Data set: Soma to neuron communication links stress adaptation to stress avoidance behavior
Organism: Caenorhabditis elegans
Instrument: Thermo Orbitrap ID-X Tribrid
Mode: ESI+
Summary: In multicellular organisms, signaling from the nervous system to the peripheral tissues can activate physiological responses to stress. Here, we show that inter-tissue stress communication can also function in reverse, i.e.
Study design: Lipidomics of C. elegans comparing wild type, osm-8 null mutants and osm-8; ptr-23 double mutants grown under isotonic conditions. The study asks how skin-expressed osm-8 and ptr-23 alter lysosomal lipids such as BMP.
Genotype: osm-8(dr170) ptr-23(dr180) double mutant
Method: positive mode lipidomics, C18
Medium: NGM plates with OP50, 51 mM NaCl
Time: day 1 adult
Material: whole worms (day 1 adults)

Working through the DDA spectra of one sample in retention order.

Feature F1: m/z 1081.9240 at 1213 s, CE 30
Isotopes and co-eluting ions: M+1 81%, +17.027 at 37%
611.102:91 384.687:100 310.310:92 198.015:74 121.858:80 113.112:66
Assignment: No annotation.

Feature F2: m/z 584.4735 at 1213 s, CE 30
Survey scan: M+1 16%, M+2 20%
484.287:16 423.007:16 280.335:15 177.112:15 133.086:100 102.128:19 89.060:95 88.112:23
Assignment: Ion formula C30H66NO9+; adduct and structure open. Likely class: Organooxygen compounds. (p = 0.97).
Annotated peaks: 89.060 C4H9O2+; 133.086 C6H13O3+; 177.112 C8H17O4+

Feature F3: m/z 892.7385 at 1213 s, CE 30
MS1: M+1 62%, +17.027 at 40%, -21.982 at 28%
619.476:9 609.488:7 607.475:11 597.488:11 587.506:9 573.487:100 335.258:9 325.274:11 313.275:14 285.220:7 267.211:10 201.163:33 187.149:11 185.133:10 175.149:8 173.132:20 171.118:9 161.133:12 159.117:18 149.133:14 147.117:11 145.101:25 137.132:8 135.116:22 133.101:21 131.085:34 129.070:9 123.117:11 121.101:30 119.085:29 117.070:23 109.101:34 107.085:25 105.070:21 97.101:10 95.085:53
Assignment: Tentative composition C57H98NO6+.
Annotated peaks: 95.085 C7H11+; 97.101 C7H13+; 105.070 C8H9+; 107.085 C8H11+; 109.101 C8H13+; 117.070 C9H9+; 119.085 C9H11+; 121.101 C9H13+; 123.117 C9H15+; 129.070 C10H9+; 131.085 C10H11+; 133.101 C10H13+; 135.116 C10H15+; 137.132 C10H17+; 145.101 C11H13+; 147.117 C11H15+; 149.133 C11H17+; 159.117 C12H15+; 161.133 C12H17+; 173.132 C13H17+; 175.149 C13H19+; 185.133 C14H17+; 187.149 C14H19+; 201.163 C15H21+; 267.211 C20H27+; 285.220 C20H29O+; 335.258 C21H35O3+; 573.487 C37H65O4+; 597.488 C39H65O4+; 609.488 C40H65O4+

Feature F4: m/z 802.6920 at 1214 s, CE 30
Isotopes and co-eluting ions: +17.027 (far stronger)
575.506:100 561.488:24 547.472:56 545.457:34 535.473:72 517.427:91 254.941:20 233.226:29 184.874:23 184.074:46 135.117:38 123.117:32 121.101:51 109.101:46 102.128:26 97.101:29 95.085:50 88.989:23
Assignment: Level 4: C50H92NO6+.
Annotated peaks: 95.085 C7H11+; 97.101 C7H13+; 102.128 C6H16N+; 109.101 C8H13+; 121.101 C9H13+; 123.117 C9H15+; 135.117 C10H15+; 233.226 C17H29+; 545.457 C35H61O4+; 547.472 C35H63O4+; 561.488 C36H65O4+

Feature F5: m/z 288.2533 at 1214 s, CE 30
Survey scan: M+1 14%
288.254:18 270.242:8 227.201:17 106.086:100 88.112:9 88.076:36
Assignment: Lauryl diethanolamide, CCCCCCCCCCCC(=O)N(CCO)CCO or a close isomer (C16H33NO3, [M+H]+). Likely class: Fatty Acyls. (p = 0.99).
Annotated peaks: 88.076 C4H10NO+; 88.112 C5H14N+; 106.086 C4H12NO2+; 227.201 C14H27O2+; 270.242 C16H32NO2+; 288.254 C16H34NO3+ (precursor)
Candidates for C16H33NO3 [M+H]+, with the chance of each: Lauryl diethanolamide, CCCCCCCCCCCC(=O)N(CCO)CCO 16%; none of these 84%

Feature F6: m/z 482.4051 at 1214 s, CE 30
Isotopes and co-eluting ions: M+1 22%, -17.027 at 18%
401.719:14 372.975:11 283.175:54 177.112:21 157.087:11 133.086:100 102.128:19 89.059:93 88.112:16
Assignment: Likely formula C25H52O7 ([M+NH4]+, ion C25H56NO7+). Likely class: Organooxygen compounds. (p = 0.93).
Annotated peaks: 283.175 C12H27O7+
Candidates for C25H52O7 [M+NH4]+, with the chance of each: CCCCCCCCCCCCCOCCOCCOCCOCCOCCOCCO 28%; CCCCCCCCCCCC(C)OCCOCCOCCOCCOCCOCCO (in silico) 6%; none of these 66%

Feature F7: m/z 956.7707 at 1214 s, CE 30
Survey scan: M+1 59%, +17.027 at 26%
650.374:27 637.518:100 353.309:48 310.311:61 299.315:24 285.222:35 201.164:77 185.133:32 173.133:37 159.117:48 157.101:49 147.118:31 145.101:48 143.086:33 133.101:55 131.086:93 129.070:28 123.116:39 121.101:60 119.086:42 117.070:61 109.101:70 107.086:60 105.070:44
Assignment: Ion formula C62H102NO6+; adduct and structure open. Likely class: Glycerolipids. (p = 1.00).
Annotated peaks: 105.070 C8H9+; 107.086 C8H11+; 109.101 C8H13+; 117.070 C9H9+; 119.086 C9H11+; 121.101 C9H13+; 123.116 C9H15+; 129.070 C10H9+; 131.086 C10H11+; 133.101 C10H13+; 143.086 C11H11+; 145.101 C11H13+; 157.101 C12H13+; 159.117 C12H15+; 173.133 C13H17+; 185.133 C14H17+; 201.164 C15H21+; 310.311 C20H40NO+; 637.518 C42H69O4+

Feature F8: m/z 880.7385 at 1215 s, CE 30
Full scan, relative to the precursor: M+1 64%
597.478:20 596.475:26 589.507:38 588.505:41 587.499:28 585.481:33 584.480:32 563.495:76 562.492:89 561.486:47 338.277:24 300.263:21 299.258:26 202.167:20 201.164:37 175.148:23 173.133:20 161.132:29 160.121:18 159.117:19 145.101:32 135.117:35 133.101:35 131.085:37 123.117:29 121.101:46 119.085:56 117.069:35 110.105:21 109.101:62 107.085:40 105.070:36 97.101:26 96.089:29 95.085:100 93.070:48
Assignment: Ion formula C56H98NO6+; adduct and structure open. Likely class: Glycerolipids. (p = 1.00).
Annotated peaks: 93.070 C7H9+; 95.085 C7H11+; 97.101 C7H13+; 105.070 C8H9+; 107.085 C8H11+; 109.101 C8H13+; 117.069 C9H9+; 119.085 C9H11+; 121.101 C9H13+; 123.117 C9H15+; 131.085 C10H11+; 133.101 C10H13+; 135.117 C10H15+; 145.101 C11H13+; 159.117 C12H15+; 161.132 C12H17+; 173.133 C13H17+; 175.148 C13H19+; 201.164 C15H21+; 299.258 C18H35O3+; 561.486 C36H65O4+; 584.480 C38H64O4+•; 589.507 C37H67NO4+•
